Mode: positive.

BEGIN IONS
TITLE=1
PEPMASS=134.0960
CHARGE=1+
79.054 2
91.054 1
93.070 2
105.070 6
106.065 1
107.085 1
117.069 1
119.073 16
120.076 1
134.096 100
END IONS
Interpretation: The ion is C9H12N+. May be an in-source fragment. (p = 1.00). tR 264 s.
Fragment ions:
79.054 = C6H7+ loss of C3H5N
91.054 = C7H7+ loss of C2H5N
93.070 = C7H9+ loss of C2H3N
105.070 = C8H9+ loss of CH3N
106.065 = C7H8N+ loss of C2H4
107.085 = C8H11+ loss of HCN
117.069 = C9H9+ loss of NH3
119.073 = C8H9N+•
134.096 = C9H12N+ precursor

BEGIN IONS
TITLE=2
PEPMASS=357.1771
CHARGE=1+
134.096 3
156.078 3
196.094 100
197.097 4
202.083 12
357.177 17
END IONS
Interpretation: Likely formula C18H26N2O4 ([M+Na]+, ion C18H26N2NaO4+). (p = 1.00). tR 265 s.
Chance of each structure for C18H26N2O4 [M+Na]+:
Simplicilliumtide H, CCC(C)C(NC(C)=O)C(=O)N(C)C(Cc1ccccc1)C(=O)O (0.28)
CC(=O)NC(CC(C)C)C(=O)N(C)C(Cc1ccccc1)C(=O)O (in silico) (0.10)
CC(NC(=O)C(C)(C)C)C(=O)N(C)C(Cc1ccccc1)C(=O)O (0.06)
other (0.56)
Fragment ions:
196.094 = C8H15NNaO3+
202.083 = C10H13NNaO2+
357.177 = C18H26N2NaO4+ precursor

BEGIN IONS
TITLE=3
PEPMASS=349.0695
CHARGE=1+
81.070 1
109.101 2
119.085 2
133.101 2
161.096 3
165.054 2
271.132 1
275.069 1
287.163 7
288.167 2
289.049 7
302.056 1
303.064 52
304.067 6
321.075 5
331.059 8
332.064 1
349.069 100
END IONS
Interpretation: Likely formula C20H12O6 ([M+H]+, ion C20H13O6+). (p = 0.84). tR 265 s.
Chance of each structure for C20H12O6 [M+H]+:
O=c1ccc2c3c4c(c(O)cc3c3ccc(O)c1c3-2)C(O)C1OC1C=4O (0.18)
Daldinone B, O=C1C(O)c2c(O)cc3c(c2C2OC12)-c1ccc(O)c2c(O)ccc-3c12 (0.04)
Altertoxin III, O=C1c2c(O)ccc3c2C(c2ccc(O)c4c2C3C2OC2C4=O)C2OC12 (0.04)
O=C1c2c(O)ccc3c2C(C2OC12)C1c2c-3ccc(O)c2C(=O)C2OC21 (in silico) (0.04)
other (0.70)
Fragment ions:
303.064 = C19H11O4+ loss of CH2O2
321.075 = C19H13O5+ loss of CO
331.059 = C20H11O5+ loss of H2O
349.069 = C20H13O6+ precursor

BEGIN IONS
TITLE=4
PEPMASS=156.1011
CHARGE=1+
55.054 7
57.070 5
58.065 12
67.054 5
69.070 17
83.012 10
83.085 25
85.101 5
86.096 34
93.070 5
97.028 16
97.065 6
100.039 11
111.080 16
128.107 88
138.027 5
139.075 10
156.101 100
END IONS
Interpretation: The ion is C8H14NO2+. (p = 1.00). tR 268 s.
Fragment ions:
55.054 = C4H7+
57.070 = C4H9+ loss of C4H5NO2
58.065 = C3H8N+ loss of C5H6O2
67.054 = C5H7+ loss of C3H7NO2
69.070 = C5H9+ loss of C3H5NO2
83.012 = C4H3O2+ loss of C4H11N
83.085 = C6H11+ loss of C2H3NO2
85.101 = C6H13+ loss of C2HNO2
86.096 = C5H12N+ loss of C3H2O2
93.070 = C7H9+ loss of CH5NO2
97.028 = C5H5O2+ loss of C3H9N
97.065 = C6H9O+ loss of C2H5NO
100.039 = C4H6NO2+ loss of C4H8
111.080 = C7H11O+ loss of CH3NO
128.107 = C7H14NO+ loss of CO
139.075 = C8H11O2+ loss of NH3
156.101 = C8H14NO2+ precursor

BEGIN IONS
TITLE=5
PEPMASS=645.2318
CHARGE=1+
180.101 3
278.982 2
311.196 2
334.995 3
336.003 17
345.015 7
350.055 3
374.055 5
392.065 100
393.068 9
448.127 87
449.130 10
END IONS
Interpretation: No annotation. tR 268 s.

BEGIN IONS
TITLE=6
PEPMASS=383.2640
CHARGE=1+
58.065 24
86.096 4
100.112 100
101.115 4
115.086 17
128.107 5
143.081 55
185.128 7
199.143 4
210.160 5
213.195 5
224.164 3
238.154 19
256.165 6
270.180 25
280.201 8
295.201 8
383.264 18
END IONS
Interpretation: Likely formula C19H34N4O4 ([M+H]+, ion C19H35N4O4+). (p = 0.99). tR 270 s.
Fragment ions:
58.065 = C3H8N+
100.112 = C6H14N+
115.086 = C5H11N2O+
128.107 = C7H14NO+
143.081 = C6H11N2O2+
185.128 = C9H17N2O2+
210.160 = C11H20N3O+
213.195 = C12H25N2O+
238.154 = C12H20N3O2+
256.165 = C12H22N3O3+
270.180 = C13H24N3O3+
280.201 = C15H26N3O2+
295.201 = C16H27N2O3+ loss of C3H8N2O
383.264 = C19H35N4O4+ precursor

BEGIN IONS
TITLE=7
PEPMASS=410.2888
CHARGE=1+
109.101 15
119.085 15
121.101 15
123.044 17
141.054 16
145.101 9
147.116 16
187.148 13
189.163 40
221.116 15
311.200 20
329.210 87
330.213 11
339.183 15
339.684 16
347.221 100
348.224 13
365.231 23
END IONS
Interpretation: Likely formula C23H36O5 ([M+NH4]+, ion C23H40NO5+). Class: Prenol lipids. (p = 0.96). tR 270 s.
Fragment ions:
109.101 = C8H13+
119.085 = C9H11+
121.101 = C9H13+
123.044 = C7H7O2+
141.054 = C7H9O3+
145.101 = C11H13+
147.116 = C11H15+
187.148 = C14H19+
189.163 = C14H21+
221.116 = C13H17O3+
311.200 = C21H27O2+ loss of C2H13NO3
329.210 = C21H29O3+ loss of C2H11NO2
347.221 = C21H31O4+ loss of C2H9NO
365.231 = C21H33O5+ loss of C2H7N

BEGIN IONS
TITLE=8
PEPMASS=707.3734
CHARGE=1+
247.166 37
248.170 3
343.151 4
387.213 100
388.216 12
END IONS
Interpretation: No annotation. tR 271 s.

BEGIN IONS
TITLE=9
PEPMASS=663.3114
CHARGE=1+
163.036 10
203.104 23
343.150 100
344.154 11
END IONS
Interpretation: The ion is C36H48NaO10+. (p = 0.92). tR 271 s.
Fragment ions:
163.036 = C7H8NaO3+
203.104 = C11H16NaO2+
343.150 = C18H24NaO5+

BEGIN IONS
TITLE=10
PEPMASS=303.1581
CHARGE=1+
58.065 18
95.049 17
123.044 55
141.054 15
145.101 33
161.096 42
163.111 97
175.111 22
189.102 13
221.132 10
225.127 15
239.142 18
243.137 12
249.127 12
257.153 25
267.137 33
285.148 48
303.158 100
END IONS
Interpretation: The ion is C18H23O4+. (p = 1.00). tR 272 s.
Fragment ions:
95.049 = C6H7O+
123.044 = C7H7O2+
141.054 = C7H9O3+
145.101 = C11H13+
161.096 = C11H13O+
163.111 = C11H15O+
175.111 = C12H15O+
221.132 = C17H17+ loss of CH6O4
225.127 = C16H17O+ loss of C2H6O3
239.142 = C17H19O+ loss of CH2O2 + H2O
243.137 = C16H19O2+ loss of C2H4O2
249.127 = C18H17O+ loss of 3 H2O
257.153 = C17H21O2+ loss of CH2O2
267.137 = C18H19O2+ loss of 2 H2O
285.148 = C18H21O3+ loss of H2O
303.158 = C18H23O4+ precursor

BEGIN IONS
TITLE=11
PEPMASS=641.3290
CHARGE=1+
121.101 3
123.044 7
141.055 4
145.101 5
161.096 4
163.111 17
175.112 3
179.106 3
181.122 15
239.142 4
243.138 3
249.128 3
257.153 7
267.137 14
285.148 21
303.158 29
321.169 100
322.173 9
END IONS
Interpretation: The ion is C36H49O10+. (p = 0.93). tR 272 s.
Fragment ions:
123.044 = C7H7O2+
141.055 = C7H9O3+
145.101 = C11H13+
161.096 = C11H13O+
163.111 = C11H15O+
181.122 = C11H17O2+
257.153 = C17H21O2+
267.137 = C18H19O2+
285.148 = C18H21O3+
303.158 = C18H23O4+
321.169 = C18H25O5+

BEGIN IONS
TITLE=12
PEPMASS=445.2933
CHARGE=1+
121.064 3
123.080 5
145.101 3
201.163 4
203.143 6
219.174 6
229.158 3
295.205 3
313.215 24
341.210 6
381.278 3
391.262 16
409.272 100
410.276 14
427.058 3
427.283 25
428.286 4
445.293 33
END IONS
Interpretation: The ion is C27H41O5+. (p = 1.00). tR 274 s.
Fragment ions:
123.080 = C8H11O+
203.143 = C14H19O+
219.174 = C15H23O+
313.215 = C21H29O2+
341.210 = C22H29O3+
391.262 = C27H35O2+ loss of 3 H2O
409.272 = C27H37O3+ loss of 2 H2O
427.283 = C27H39O4+ loss of H2O
445.293 = C27H41O5+ precursor

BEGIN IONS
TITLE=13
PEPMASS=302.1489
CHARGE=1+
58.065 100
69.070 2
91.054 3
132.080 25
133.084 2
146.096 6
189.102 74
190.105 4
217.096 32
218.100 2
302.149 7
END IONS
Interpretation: Ion formula probably C16H20N3O3+. (p = 0.74). tR 275 s.
Fragment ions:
58.065 = C3H8N+
132.080 = C9H10N+
146.096 = C10H12N+
189.102 = C11H13N2O+
217.096 = C12H13N2O2+ loss of C4H7NO
302.149 = C16H20N3O3+ precursor

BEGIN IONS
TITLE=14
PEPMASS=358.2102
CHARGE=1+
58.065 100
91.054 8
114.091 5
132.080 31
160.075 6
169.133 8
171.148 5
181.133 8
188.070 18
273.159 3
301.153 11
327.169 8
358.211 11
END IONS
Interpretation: Ion formula probably C20H28N3O3+. (p = 0.79). tR 275 s.
Fragment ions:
58.065 = C3H8N+
91.054 = C7H7+
114.091 = C6H12NO+
132.080 = C9H10N+
160.075 = C10H10NO+
169.133 = C9H17N2O+
171.148 = C9H19N2O+
181.133 = C10H17N2O+
188.070 = C11H10NO2+
301.153 = C17H21N2O3+ loss of C3H7N
327.169 = C19H23N2O3+ loss of CH5N
358.211 = C20H28N3O3+ precursor

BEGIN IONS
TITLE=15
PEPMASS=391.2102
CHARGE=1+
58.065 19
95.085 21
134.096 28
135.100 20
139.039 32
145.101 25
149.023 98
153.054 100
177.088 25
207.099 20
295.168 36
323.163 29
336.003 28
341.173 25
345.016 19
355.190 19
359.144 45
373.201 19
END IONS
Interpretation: Likely formula C22H30O6 ([M+H]+, ion C22H31O6+). Class: Prenol lipids. (p = 0.94). tR 276 s.
Fragment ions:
95.085 = C7H11+
139.039 = C7H7O3+
145.101 = C11H13+
149.023 = C8H5O3+
153.054 = C8H9O3+
295.168 = C20H23O2+ loss of C2H8O4
323.163 = C21H23O3+ loss of CH8O3
341.173 = C21H25O4+ loss of CH6O2
355.190 = C22H27O4+ loss of 2 H2O
373.201 = C22H29O5+ loss of H2O

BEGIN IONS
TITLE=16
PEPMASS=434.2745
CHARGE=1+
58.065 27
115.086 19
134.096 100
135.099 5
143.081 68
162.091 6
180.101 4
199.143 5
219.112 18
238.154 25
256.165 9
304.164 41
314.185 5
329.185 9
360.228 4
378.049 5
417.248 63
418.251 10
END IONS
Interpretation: Likely formula C22H32N4O4 ([M+NH4]+, ion C22H36N5O4+). (p = 0.99). tR 277 s.
Fragment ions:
58.065 = C3H8N+
115.086 = C5H11N2O+
134.096 = C9H12N+
143.081 = C6H11N2O2+
162.091 = C10H12NO+
180.101 = C10H14NO2+
199.143 = C10H19N2O2+
219.112 = C12H15N2O2+
238.154 = C12H20N3O2+
256.165 = C12H22N3O3+
304.164 = C16H22N3O3+
314.185 = C18H24N3O2+
329.185 = C19H25N2O3+
360.228 = C20H30N3O3+ loss of C2H6N2O
417.248 = C22H33N4O4+ loss of NH3

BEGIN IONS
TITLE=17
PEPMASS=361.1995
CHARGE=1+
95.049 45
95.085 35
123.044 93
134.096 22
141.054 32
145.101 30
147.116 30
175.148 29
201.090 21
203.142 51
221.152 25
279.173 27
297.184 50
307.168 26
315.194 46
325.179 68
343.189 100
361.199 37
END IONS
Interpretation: The ion is C21H29O5+. (p = 1.00). tR 279 s.
Fragment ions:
95.049 = C6H7O+
95.085 = C7H11+
123.044 = C7H7O2+
141.054 = C7H9O3+
145.101 = C11H13+
147.116 = C11H15+
175.148 = C13H19+
201.090 = C13H13O2+
203.142 = C14H19O+
221.152 = C14H21O2+
279.173 = C20H23O+ loss of CH6O4
297.184 = C20H25O2+ loss of CH2O2 + H2O
307.168 = C21H23O2+ loss of 3 H2O
315.194 = C20H27O3+ loss of CH2O2
325.179 = C21H25O3+ loss of 2 H2O
343.189 = C21H27O4+ loss of H2O
361.199 = C21H29O5+ precursor

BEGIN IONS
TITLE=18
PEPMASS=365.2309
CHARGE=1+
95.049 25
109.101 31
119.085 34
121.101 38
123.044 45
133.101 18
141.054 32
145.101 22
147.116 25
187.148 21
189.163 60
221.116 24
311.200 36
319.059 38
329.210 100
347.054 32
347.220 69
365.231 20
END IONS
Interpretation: The ion is C21H33O5+. (p = 1.00). tR 279 s.
Fragment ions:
95.049 = C6H7O+
109.101 = C8H13+
119.085 = C9H11+
121.101 = C9H13+
123.044 = C7H7O2+
133.101 = C10H13+
141.054 = C7H9O3+
145.101 = C11H13+
147.116 = C11H15+
187.148 = C14H19+
189.163 = C14H21+
221.116 = C13H17O3+
311.200 = C21H27O2+ loss of 3 H2O
329.210 = C21H29O3+ loss of 2 H2O
347.220 = C21H31O4+ loss of H2O
365.231 = C21H33O5+ precursor

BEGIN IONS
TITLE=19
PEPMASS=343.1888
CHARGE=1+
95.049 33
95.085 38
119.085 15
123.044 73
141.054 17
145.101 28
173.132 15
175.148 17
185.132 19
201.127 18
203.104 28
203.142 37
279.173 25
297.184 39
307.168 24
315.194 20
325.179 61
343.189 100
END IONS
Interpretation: The ion is C21H27O4+. (p = 1.00). tR 281 s.
Fragment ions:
95.049 = C6H7O+
95.085 = C7H11+
119.085 = C9H11+
123.044 = C7H7O2+
141.054 = C7H9O3+
145.101 = C11H13+
173.132 = C13H17+
175.148 = C13H19+
185.132 = C14H17+
201.127 = C14H17O+
203.142 = C14H19O+
279.173 = C20H23O+ loss of CH2O2 + H2O
297.184 = C20H25O2+ loss of CH2O2
307.168 = C21H23O2+ loss of 2 H2O
315.194 = C20H27O3+ loss of CO
325.179 = C21H25O3+ loss of H2O
343.189 = C21H27O4+ precursor

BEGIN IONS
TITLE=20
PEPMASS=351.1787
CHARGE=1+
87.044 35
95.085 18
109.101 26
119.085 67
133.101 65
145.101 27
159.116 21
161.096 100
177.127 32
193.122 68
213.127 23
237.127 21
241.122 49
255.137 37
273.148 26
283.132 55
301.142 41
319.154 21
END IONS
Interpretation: Ion formula probably C19H27O6+. (p = 0.79). tR 281 s.
Fragment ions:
87.044 = C4H7O2+
95.085 = C7H11+
109.101 = C8H13+
119.085 = C9H11+
133.101 = C10H13+
145.101 = C11H13+
159.116 = C12H15+
161.096 = C11H13O+
177.127 = C12H17O+
193.122 = C12H17O2+
213.127 = C15H17O+
237.127 = C17H17O+
241.122 = C16H17O2+
255.137 = C17H19O2+ loss of C2H8O4
273.148 = C17H21O3+ loss of C2H6O3
283.132 = C18H19O3+ loss of CH8O3
301.142 = C18H21O4+ loss of CH6O2

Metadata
Sample origin: Alternaria
Instrument: Q Exactive
Sample metadata: method: C18 reverse phase, positive ESI, Q Exactive; time: 3 weeks; material: fungal culture extract; extract: ethyl acetate
Study: Chemical and Genetic Fungal Diversity
